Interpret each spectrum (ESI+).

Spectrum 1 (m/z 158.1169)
70.0641 : 83 [C4H8N+ (loss of C4H8O2)]
70.9569 : 56
71.0691 : 55
72.0813 : 88 [C4H10N+ (loss of C4H6O2)]
86.0585 : 251 [C4H8NO+ (loss of C4H8O)]
87.0432 : 68 [C4H7O2+ (loss of C4H9N)]
87.0669 : 248
88.0865 : 95
98.0966 : 354 [C6H12N+ (loss of C2H4O2)]
116.0440 : 122
117.0492 : 77
140.1069 : 222 [C8H14NO+ (loss of H2O)]
141.1115 : 55
158.1180 : 1000 [C8H16NO2+ precursor]
Identity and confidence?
Likely formula C8H15NO2 ([M+H]+, ion C8H16NO2+). Retention time: 0.6 min.

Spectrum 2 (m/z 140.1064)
53.0392 : 115 [C4H5+ (loss of C4H9NO)]
55.0185 : 99 [C3H3O+ (loss of C5H11N)]
55.0271 : 158
55.0392 : 114
55.0527 : 260 [C4H7+ (loss of C4H7NO)]
65.0376 : 160 [C5H5+ (loss of C3H9NO)]
67.0421 : 452
67.0548 : 111 [C5H7+ (loss of C3H7NO)]
78.0289 : 102
79.0539 : 103 [C6H7+ (loss of C2H7NO)]
80.0480 : 145 [C5H6N+ (loss of C3H8O)]
81.0573 : 225
82.0648 : 1000 [C5H8N+ (loss of C3H6O)]
83.0678 : 149
Best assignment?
Likely formula C8H13NO ([M+H]+, ion C8H14NO+). Retention time: 0.6 min.

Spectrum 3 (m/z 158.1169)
53.0375 : 1000 [C4H5+ (loss of C4H11NO2)]
55.0522 : 267
56.0493 : 511 [C3H6N+ (loss of C5H10O2)]
58.0657 : 400 [C3H8N+ (loss of C5H8O2)]
59.0474 : 191 [C3H7O+ (loss of C5H9NO)]
67.0385 : 250
69.0577 : 287
70.0649 : 605 [C4H8N+ (loss of C4H8O2)]
72.0436 : 178 [C3H6NO+ (loss of C5H10O)]
80.0492 : 313 [C5H6N+ (loss of C3H10O2)]
82.0645 : 448 [C5H8N+ (loss of C3H8O2)]
86.0587 : 410 [C4H8NO+ (loss of C4H8O)]
87.0669 : 108
117.0552 : 123
Annotation?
Likely formula C8H15NO2 ([M+H]+, ion C8H16NO2+). Retention time: 0.7 min.

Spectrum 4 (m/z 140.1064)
51.0223 : 137 [C4H3+ (loss of C4H11NO)]
53.0357 : 211
55.0395 : 122
55.0536 : 469 [C4H7+ (loss of C4H7NO)]
56.0474 : 220
67.0423 : 777
68.0476 : 345
71.0663 : 237
82.0640 : 1000 [C5H8N+ (loss of C3H6O)]
83.0666 : 97
94.0683 : 88
96.0790 : 127 [C6H10N+ (loss of C2H4O)]
106.0644 : 153 [C7H8N+ (loss of CH6O)]
107.0725 : 104
Which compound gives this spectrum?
Likely formula C8H13NO ([M+H]+, ion C8H14NO+). Retention time: 0.7 min.

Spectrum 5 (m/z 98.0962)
53.0391 : 309 [C4H5+ (loss of C2H7N)]
55.0542 : 1000 [C4H7+ (loss of C2H5N)]
56.0490 : 504 [C3H6N+ (loss of C3H6)]
58.0639 : 76 [C3H8N+ (loss of C3H4)]
59.0735 : 121
66.0452 : 212
68.0493 : 199 [C4H6N+ (loss of C2H6)]
70.0655 : 364 [C4H8N+ (loss of C2H4)]
71.0105 : 72
79.0530 : 539
81.0714 : 86
82.0656 : 106 [C5H8N+ (loss of CH4)]
83.0712 : 142
98.0967 : 417 [C6H12N+ precursor]
Which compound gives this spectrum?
Ion formula C6H12N+; adduct and structure open. Retention time: 0.7 min.

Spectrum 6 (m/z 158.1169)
56.0494 : 31 [C3H6N+ (loss of C5H10O2)]
70.0655 : 61 [C4H8N+ (loss of C4H8O2)]
72.0805 : 64 [C4H10N+ (loss of C4H6O2)]
81.0680 : 80 [C6H9+ (loss of C2H7NO2)]
82.0674 : 36
83.0655 : 36
86.0595 : 320 [C4H8NO+ (loss of C4H8O)]
87.0676 : 324
88.0742 : 72 [C4H10NO+ (loss of C4H6O)]
96.0814 : 45 [C6H10N+ (loss of C2H6O2)]
98.0962 : 504 [C6H12N+ (loss of C2H4O2)]
99.0993 : 71
140.1079 : 211 [C8H14NO+ (loss of H2O)]
158.1172 : 1000 [C8H16NO2+ precursor]
What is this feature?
Likely formula C8H15NO2 ([M+H]+, ion C8H16NO2+). Retention time: 0.7 min.

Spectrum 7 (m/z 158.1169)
53.0370 : 102 [C4H5+ (loss of C4H11NO2)]
55.0545 : 136 [C4H7+ (loss of C4H9NO2)]
56.0625 : 60
59.0716 : 68
70.0647 : 127 [C4H8N+ (loss of C4H8O2)]
71.0474 : 113 [C4H7O+ (loss of C4H9NO)]
71.0666 : 63
72.0437 : 78 [C3H6NO+ (loss of C5H10O)]
82.0645 : 224 [C5H8N+ (loss of C3H8O2)]
86.0590 : 371 [C4H8NO+ (loss of C4H8O)]
87.0678 : 1000
88.0753 : 151 [C4H10NO+ (loss of C4H6O)]
98.0975 : 671 [C6H12N+ (loss of C2H4O2)]
99.0975 : 96
Which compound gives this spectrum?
Likely formula C8H15NO2 ([M+H]+, ion C8H16NO2+). Retention time: 0.7 min.

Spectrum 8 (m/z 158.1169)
53.0397 : 338 [C4H5+ (loss of C4H11NO2)]
55.0537 : 152 [C4H7+ (loss of C4H9NO2)]
58.0631 : 469
67.0419 : 384
67.0523 : 356
69.0345 : 126 [C4H5O+ (loss of C4H11NO)]
69.0561 : 223
70.0664 : 478 [C4H8N+ (loss of C4H8O2)]
72.0427 : 224 [C3H6NO+ (loss of C5H10O)]
80.0535 : 120
82.0662 : 354 [C5H8N+ (loss of C3H8O2)]
86.0591 : 1000 [C4H8NO+ (loss of C4H8O)]
104.0488 : 180
107.0650 : 285
What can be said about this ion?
Likely formula C8H15NO2 ([M+H]+, ion C8H16NO2+). Retention time: 0.7 min.

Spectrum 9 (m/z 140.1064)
53.0379 : 188 [C4H5+ (loss of C4H9NO)]
55.0521 : 63
59.0499 : 181 [C3H7O+ (loss of C5H7N)]
67.0517 : 134
70.0649 : 404 [C4H8N+ (loss of C4H6O)]
71.0494 : 141 [C4H7O+ (loss of C4H7N)]
80.0459 : 80
82.0640 : 1000 [C5H8N+ (loss of C3H6O)]
96.0787 : 240
97.0915 : 184
98.0945 : 76
112.0752 : 185 [C6H10NO+ (loss of C2H4)]
122.0949 : 274 [C8H12N+ (loss of H2O)]
140.1032 : 109
Best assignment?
Ion formula C8H14NO+; adduct and structure open. Retention time: 0.7 min.

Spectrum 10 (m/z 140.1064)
56.0488 : 52 [C3H6N+ (loss of C5H8O)]
57.0686 : 78 [C4H9+ (loss of C4H5NO)]
70.0645 : 168 [C4H8N+ (loss of C4H6O)]
71.0497 : 74 [C4H7O+ (loss of C4H7N)]
72.0637 : 74
82.0648 : 81 [C5H8N+ (loss of C3H6O)]
95.0835 : 45
96.0797 : 223 [C6H10N+ (loss of C2H4O)]
97.0902 : 50
98.0602 : 46 [C5H8NO+ (loss of C3H6)]
98.0956 : 117 [C6H12N+ (loss of C2H2O)]
112.1107 : 60 [C7H14N+ (loss of CO)]
122.0949 : 288 [C8H12N+ (loss of H2O)]
140.1067 : 1000 [C8H14NO+ precursor]
Identity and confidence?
Ion formula C8H14NO+; adduct and structure open. Retention time: 0.7 min.

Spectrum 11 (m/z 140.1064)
53.0365 : 151
55.0529 : 332 [C4H7+ (loss of C4H7NO)]
58.0642 : 262 [C3H8N+ (loss of C5H6O)]
69.0691 : 191 [C5H9+ (loss of C3H5NO)]
70.0650 : 855 [C4H8N+ (loss of C4H6O)]
71.0506 : 237
79.0528 : 143 [C6H7+ (loss of C2H7NO)]
81.0540 : 139
81.0707 : 225 [C6H9+ (loss of C2H5NO)]
82.0634 : 1000 [C5H8N+ (loss of C3H6O)]
84.0785 : 194
96.0767 : 321
97.0876 : 171
122.0945 : 271 [C8H12N+ (loss of H2O)]
What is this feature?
Ion formula C8H14NO+; adduct and structure open. Retention time: 0.7 min.

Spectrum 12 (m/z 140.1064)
54.0329 : 135 [C3H4N+ (loss of C5H10O)]
55.0183 : 95 [C3H3O+ (loss of C5H11N)]
55.0570 : 177
67.0405 : 267
70.0666 : 57
71.0481 : 111 [C4H7O+ (loss of C4H7N)]
79.0520 : 65
80.0485 : 146 [C5H6N+ (loss of C3H8O)]
81.0568 : 61
82.0659 : 1000 [C5H8N+ (loss of C3H6O)]
83.0722 : 168
96.0774 : 41
110.0565 : 79
124.0913 : 82
What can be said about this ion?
Likely formula C8H13NO ([M+H]+, ion C8H14NO+). Retention time: 0.7 min.

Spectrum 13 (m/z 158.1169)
54.0340 : 411 [C3H4N+ (loss of C5H12O2)]
55.0557 : 814 [C4H7+ (loss of C4H9NO2)]
57.0594 : 442
58.0665 : 332 [C3H8N+ (loss of C5H8O2)]
59.9896 : 271
67.0403 : 646
69.0601 : 503
70.0664 : 1000 [C4H8N+ (loss of C4H8O2)]
72.0451 : 413 [C3H6NO+ (loss of C5H10O)]
82.0641 : 539 [C5H8N+ (loss of C3H8O2)]
86.0601 : 789 [C4H8NO+ (loss of C4H8O)]
87.0654 : 401
89.0385 : 352
91.0558 : 244
Which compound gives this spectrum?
Likely formula C8H15NO2 ([M+H]+, ion C8H16NO2+). Retention time: 0.7 min.
Structure candidates for C8H15NO2 [M+H]+, most likely first: Platynecine, OCC1CCN2CCC(O)C12: 38%; 2-ethoxy-2,3,3a,4,5,6-hexahydropyrrolo[1,2-b][1,2]oxazole, CCOC1CC2CCCN2O1: 6%; something else: 56%

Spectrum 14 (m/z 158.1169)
53.0389 : 486 [C4H5+ (loss of C4H11NO2)]
55.0534 : 340 [C4H7+ (loss of C4H9NO2)]
56.0567 : 161
58.0675 : 162
59.0487 : 165 [C3H7O+ (loss of C5H9NO)]
67.0436 : 165
68.0462 : 101
71.0691 : 144
72.0415 : 180
82.0645 : 1000 [C5H8N+ (loss of C3H8O2)]
87.0673 : 378
89.0369 : 247
96.0774 : 120
132.0382 : 109
Annotation?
Ion formula C8H16NO2+; adduct and structure open. Retention time: 0.8 min.

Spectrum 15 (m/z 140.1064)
55.0534 : 198 [C4H7+ (loss of C4H7NO)]
67.0521 : 150
70.0653 : 697 [C4H8N+ (loss of C4H6O)]
71.0459 : 86
81.0568 : 100
82.0642 : 1000 [C5H8N+ (loss of C3H6O)]
83.0838 : 197 [C6H11+ (loss of C2H3NO)]
84.0425 : 81 [C4H6NO+ (loss of C4H8)]
91.0587 : 131
96.0782 : 431
98.0564 : 94
98.0954 : 84 [C6H12N+ (loss of C2H2O)]
112.1079 : 148
140.1072 : 114 [C8H14NO+ precursor]
Annotation?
Ion formula C8H14NO+; adduct and structure open. Retention time: 0.8 min.
Structure candidates for C8H13NO [M+H]+, most likely first: 9-Azabicyclo[3.3.1]nonan-3-one, O=C1CC2CCCC(C1)N2: 18%; something else: 82%

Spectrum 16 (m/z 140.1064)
53.0372 : 196 [C4H5+ (loss of C4H9NO)]
54.0326 : 382 [C3H4N+ (loss of C5H10O)]
57.9335 : 115
59.0468 : 103
65.0397 : 148 [C5H5+ (loss of C3H9NO)]
67.0413 : 542
77.0400 : 169 [C6H5+ (loss of C2H9NO)]
80.0485 : 331 [C5H6N+ (loss of C3H8O)]
82.0633 : 1000 [C5H8N+ (loss of C3H6O)]
83.0678 : 298
96.0836 : 113
106.0682 : 152
124.0704 : 163
132.8584 : 110
Identity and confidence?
Likely formula C8H13NO ([M+H]+, ion C8H14NO+). Retention time: 0.8 min.

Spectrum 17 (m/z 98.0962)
53.0358 : 129
54.0437 : 15
55.0516 : 181
56.0479 : 41 [C3H6N+ (loss of C3H6)]
57.0690 : 35 [C4H9+ (loss of C2H3N)]
70.0640 : 205 [C4H8N+ (loss of C2H4)]
71.0689 : 8
71.0846 : 58 [C5H11+ (loss of HCN)]
72.0708 : 15
79.0538 : 20
81.0684 : 163 [C6H9+ (loss of NH3)]
82.0738 : 15
83.0713 : 45
98.0952 : 1000 [C6H12N+ precursor]
Which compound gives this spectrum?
Ion formula C6H12N+; adduct and structure open. Retention time: 0.8 min.

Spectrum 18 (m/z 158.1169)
53.0382 : 140 [C4H5+ (loss of C4H11NO2)]
55.0536 : 232 [C4H7+ (loss of C4H9NO2)]
58.0637 : 223 [C3H8N+ (loss of C5H8O2)]
70.0647 : 339 [C4H8N+ (loss of C4H8O2)]
71.0477 : 214 [C4H7O+ (loss of C4H9NO)]
81.0661 : 163
82.0653 : 218 [C5H8N+ (loss of C3H8O2)]
86.0593 : 542 [C4H8NO+ (loss of C4H8O)]
87.0674 : 1000
88.0737 : 244
96.0785 : 89
98.0962 : 601 [C6H12N+ (loss of C2H4O2)]
99.0981 : 101
140.1096 : 110
Best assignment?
Likely formula C8H15NO2 ([M+H]+, ion C8H16NO2+). Retention time: 0.8 min.

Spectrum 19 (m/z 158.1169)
53.0389 : 711 [C4H5+ (loss of C4H11NO2)]
55.0521 : 454
58.0655 : 576 [C3H8N+ (loss of C5H8O2)]
59.0469 : 409
68.0481 : 542 [C4H6N+ (loss of C4H10O2)]
69.0569 : 706
70.0638 : 659 [C4H8N+ (loss of C4H8O2)]
72.0445 : 577 [C3H6NO+ (loss of C5H10O)]
78.0316 : 446
79.0527 : 589 [C6H7+ (loss of C2H9NO2)]
82.0622 : 935
86.0586 : 1000 [C4H8NO+ (loss of C4H8O)]
87.0681 : 568
98.0943 : 741
Identity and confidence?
Ion formula C8H16NO2+; adduct and structure open. Retention time: 0.8 min.

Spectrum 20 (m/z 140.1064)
70.0650 : 208 [C4H8N+ (loss of C4H6O)]
71.0473 : 51 [C4H7O+ (loss of C4H7N)]
81.0713 : 42
82.0649 : 98 [C5H8N+ (loss of C3H6O)]
84.0798 : 81 [C5H10N+ (loss of C3H4O)]
95.0858 : 48 [C7H11+ (loss of CH3NO)]
96.0783 : 78
97.0634 : 115 [C6H9O+ (loss of C2H5N)]
98.0629 : 100
98.0956 : 104 [C6H12N+ (loss of C2H2O)]
112.0754 : 48 [C6H10NO+ (loss of C2H4)]
122.0959 : 276 [C8H12N+ (loss of H2O)]
123.0767 : 52
140.1062 : 1000 [C8H14NO+ precursor]
Which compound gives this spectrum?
Ion formula C8H14NO+; adduct and structure open. Retention time: 0.8 min.

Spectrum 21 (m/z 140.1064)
53.0372 : 214 [C4H5+ (loss of C4H9NO)]
54.0342 : 472 [C3H4N+ (loss of C5H10O)]
55.0530 : 101 [C4H7+ (loss of C4H7NO)]
67.0406 : 135
77.0388 : 138 [C6H5+ (loss of C2H9NO)]
79.0546 : 132 [C6H7+ (loss of C2H7NO)]
80.0467 : 158
81.0578 : 86
82.0647 : 1000 [C5H8N+ (loss of C3H6O)]
83.0659 : 84
94.0634 : 336 [C6H8N+ (loss of C2H6O)]
96.0798 : 132 [C6H10N+ (loss of C2H4O)]
115.0533 : 137
124.0749 : 55 [C7H10NO+ (loss of CH4)]
What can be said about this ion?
Likely formula C8H13NO ([M+H]+, ion C8H14NO+). Retention time: 0.8 min.

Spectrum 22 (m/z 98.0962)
53.0387 : 226 [C4H5+ (loss of C2H7N)]
55.0544 : 1000 [C4H7+ (loss of C2H5N)]
56.0496 : 147 [C3H6N+ (loss of C3H6)]
57.0557 : 87
58.0650 : 101 [C3H8N+ (loss of C3H4)]
70.0652 : 193 [C4H8N+ (loss of C2H4)]
71.0866 : 118 [C5H11+ (loss of HCN)]
73.0542 : 72
77.0395 : 76
79.0535 : 192
81.0709 : 199 [C6H9+ (loss of NH3)]
82.0662 : 112 [C5H8N+ (loss of CH4)]
83.0621 : 78
98.0951 : 211 [C6H12N+ precursor]
What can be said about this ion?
Ion formula C6H12N+; adduct and structure open. Retention time: 0.8 min.

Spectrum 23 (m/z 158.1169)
70.0640 : 138 [C4H8N+ (loss of C4H8O2)]
71.0507 : 87
71.0585 : 81
82.0710 : 45
86.0608 : 282 [C4H8NO+ (loss of C4H8O)]
87.0434 : 38 [C4H7O2+ (loss of C4H9N)]
87.0675 : 418
88.0765 : 90 [C4H10NO+ (loss of C4H6O)]
98.0963 : 558 [C6H12N+ (loss of C2H4O2)]
99.0986 : 26
122.0987 : 27
140.1072 : 384 [C8H14NO+ (loss of H2O)]
141.1078 : 32
158.1179 : 1000 [C8H16NO2+ precursor]
Which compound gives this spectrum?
Likely formula C8H15NO2 ([M+H]+, ion C8H16NO2+). Retention time: 0.8 min.

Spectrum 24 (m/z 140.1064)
55.0545 : 78 [C4H7+ (loss of C4H7NO)]
69.0703 : 46 [C5H9+ (loss of C3H5NO)]
70.0652 : 89 [C4H8N+ (loss of C4H6O)]
71.0488 : 122 [C4H7O+ (loss of C4H7N)]
82.0658 : 84 [C5H8N+ (loss of C3H6O)]
96.0806 : 94 [C6H10N+ (loss of C2H4O)]
97.0635 : 41 [C6H9O+ (loss of C2H5N)]
97.0870 : 51
98.0574 : 46
98.0920 : 71
113.0791 : 66
122.0950 : 127 [C8H12N+ (loss of H2O)]
123.1025 : 38
140.1079 : 1000 [C8H14NO+ precursor]
Identity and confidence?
Ion formula C8H14NO+; adduct and structure open. Retention time: 0.8 min.

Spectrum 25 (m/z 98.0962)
53.0443 : 145
55.0537 : 1000 [C4H7+ (loss of C2H5N)]
56.0497 : 139 [C3H6N+ (loss of C3H6)]
68.0470 : 149
70.0651 : 523 [C4H8N+ (loss of C2H4)]
79.0538 : 119
80.0543 : 150
81.0691 : 66 [C6H9+ (loss of NH3)]
82.0685 : 66
83.0692 : 150
98.0930 : 438
What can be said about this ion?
Ion formula C6H12N+; adduct and structure open. Retention time: 0.9 min.

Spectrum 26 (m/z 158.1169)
53.0379 : 551 [C4H5+ (loss of C4H11NO2)]
54.0409 : 239
55.0528 : 1000 [C4H7+ (loss of C4H9NO2)]
58.0638 : 504 [C3H8N+ (loss of C5H8O2)]
67.0415 : 566
68.0451 : 246
70.0641 : 378 [C4H8N+ (loss of C4H8O2)]
71.0670 : 257
79.0535 : 387 [C6H7+ (loss of C2H9NO2)]
81.0667 : 263
82.0628 : 544
83.0690 : 443
103.0533 : 291
110.0659 : 206
Annotation?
Ion formula C8H16NO2+; adduct and structure open. Retention time: 0.9 min.

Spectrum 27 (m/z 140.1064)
53.0384 : 122 [C4H5+ (loss of C4H9NO)]
56.0495 : 74 [C3H6N+ (loss of C5H8O)]
67.0388 : 84
70.0652 : 395 [C4H8N+ (loss of C4H6O)]
71.0650 : 87
80.0521 : 104
82.0637 : 1000 [C5H8N+ (loss of C3H6O)]
96.0790 : 272 [C6H10N+ (loss of C2H4O)]
97.0856 : 106
98.0946 : 154 [C6H12N+ (loss of C2H2O)]
108.0764 : 71
112.0758 : 65 [C6H10NO+ (loss of C2H4)]
122.0983 : 146
140.1073 : 103 [C8H14NO+ precursor]
Best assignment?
Ion formula C8H14NO+; adduct and structure open. Retention time: 0.9 min.

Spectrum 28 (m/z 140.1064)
53.0382 : 214 [C4H5+ (loss of C4H9NO)]
55.0542 : 261 [C4H7+ (loss of C4H7NO)]
57.0327 : 206 [C3H5O+ (loss of C5H9N)]
69.0323 : 415 [C4H5O+ (loss of C4H9N)]
70.0669 : 217
71.0681 : 161
81.0767 : 163
82.0658 : 1000 [C5H8N+ (loss of C3H6O)]
83.0718 : 157
96.0802 : 390 [C6H10N+ (loss of C2H4O)]
97.0692 : 279
97.0869 : 132
107.0705 : 201
122.0962 : 362 [C8H12N+ (loss of H2O)]
Identity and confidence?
Ion formula C8H14NO+; adduct and structure open. Retention time: 0.9 min.

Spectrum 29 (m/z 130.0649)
51.0232 : 20 [C4H3+ (loss of C5H5N)]
58.0636 : 185
59.0724 : 49
60.0795 : 14
65.0346 : 20
73.0265 : 38
75.0189 : 18
77.0375 : 351 [C6H5+ (loss of C3H3N)]
102.0300 : 23
103.0528 : 291 [C8H7+ (loss of HCN)]
104.0481 : 33 [C7H6N+ (loss of C2H2)]
105.0484 : 28
128.0499 : 13
130.0640 : 1000 [C9H8N+ precursor]
What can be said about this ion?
Ion formula C9H8N+; adduct and structure open. Retention time: 1.3 min.

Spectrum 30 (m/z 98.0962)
53.0369 : 972 [C4H5+ (loss of C2H7N)]
55.0187 : 585
55.0537 : 1000 [C4H7+ (loss of C2H5N)]
57.9863 : 167
65.0395 : 193
68.0481 : 299 [C4H6N+ (loss of C2H6)]
70.0640 : 673 [C4H8N+ (loss of C2H4)]
72.0775 : 169
73.0021 : 244
76.0281 : 159
79.0524 : 262
81.0359 : 271
83.0714 : 736
98.0975 : 248 [C6H12N+ precursor]
What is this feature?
Likely formula C6H11N ([M+H]+, ion C6H12N+). Retention time: 1.3 min.
Structure candidates for C6H11N [M+H]+, most likely first: 1-(1-methylcyclopropyl)ethenamine, C=C(N)C1(C)CC1: 7%; 1,2-dimethyl-3-methylidenecyclopropan-1-amine, C=C1C(C)C1(C)N: 6%; 5,5-dimethyl-1-pyrroline, CC1(C)CCC=N1: 5%; something else: 82%

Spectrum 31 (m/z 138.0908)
55.0541 : 511 [C4H7+ (loss of C4H5NO)]
65.0383 : 112 [C5H5+ (loss of C3H7NO)]
68.0505 : 272 [C4H6N+ (loss of C4H6O)]
69.0329 : 527 [C4H5O+ (loss of C4H7N)]
70.0654 : 307 [C4H8N+ (loss of C4H4O)]
81.0584 : 236
83.0534 : 148
84.0823 : 86
85.9841 : 197
86.0934 : 151
94.0696 : 210
96.0818 : 359 [C6H10N+ (loss of C2H2O)]
112.1111 : 261
138.0914 : 1000 [C8H12NO+ precursor]
Which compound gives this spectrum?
Likely formula C8H11NO ([M+H]+, ion C8H12NO+). Retention time: 1.4 min.
Structure candidates for C8H11NO [M+H]+, most likely first: 2-Acetyl-1-ethylpyrrole, CCn1cccc1C(C)=O: 28%; 1,2,3,4,5,6-hexahydro-7H-cyclopenta[b]pyridin-7-one, O=C1CCC2=C1NCCC2: 22%; something else: 50%

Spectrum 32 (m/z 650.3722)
406.1942 : 62
420.2108 : 52
424.2054 : 330
425.2042 : 84 [C19H29N4O7+]
438.2161 : 142
439.2214 : 44
475.2529 : 44
491.2835 : 57
519.2777 : 61
537.2904 : 1000
538.2919 : 253
539.2883 : 96 [C25H44N2NaO9+ (loss of C5H9N3)]
632.3641 : 51 [C30H51N5NaO8+ (loss of H2O)]
650.3741 : 987 [C30H53N5NaO9+ precursor]
What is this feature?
Likely formula C30H53N5O9 ([M+Na]+, ion C30H53N5NaO9+). Retention time: 2.1 min.

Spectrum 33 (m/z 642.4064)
187.1054 : 34
256.1242 : 45 [C6H18N5O6+]
274.1414 : 35
318.1989 : 59 [C14H28N3O5+]
325.2102 : 35
405.2368 : 304
406.2329 : 72 [C21H32N3O5+]
412.2437 : 46 [C20H34N3O6+]
493.2996 : 75
511.3120 : 205
512.3152 : 102
624.3956 : 207 [C31H54N5O8+ (loss of H2O)]
625.4040 : 87
642.4083 : 1000 [C31H56N5O9+ precursor]
What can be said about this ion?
Likely formula C31H55N5O9 ([M+H]+, ion C31H56N5O9+). Retention time: 2.2 min.
Structure candidates for C31H55N5O9 [M+H]+, most likely first: Stephensiolide D, CCCCCCCCCC(=O)NC1C(=O)NC(CO)C(=O)NC(CO)C(=O)NC(C(C)C)C(=O)NC(C(C)CC)C(=O)OC1C: 49%; something else: 51%

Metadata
Organism: Antarctic bacteria
Instrument: Agilent QTOF
This injection: medium: YES; treatment: sodium nitroprusside (SNP)
Study: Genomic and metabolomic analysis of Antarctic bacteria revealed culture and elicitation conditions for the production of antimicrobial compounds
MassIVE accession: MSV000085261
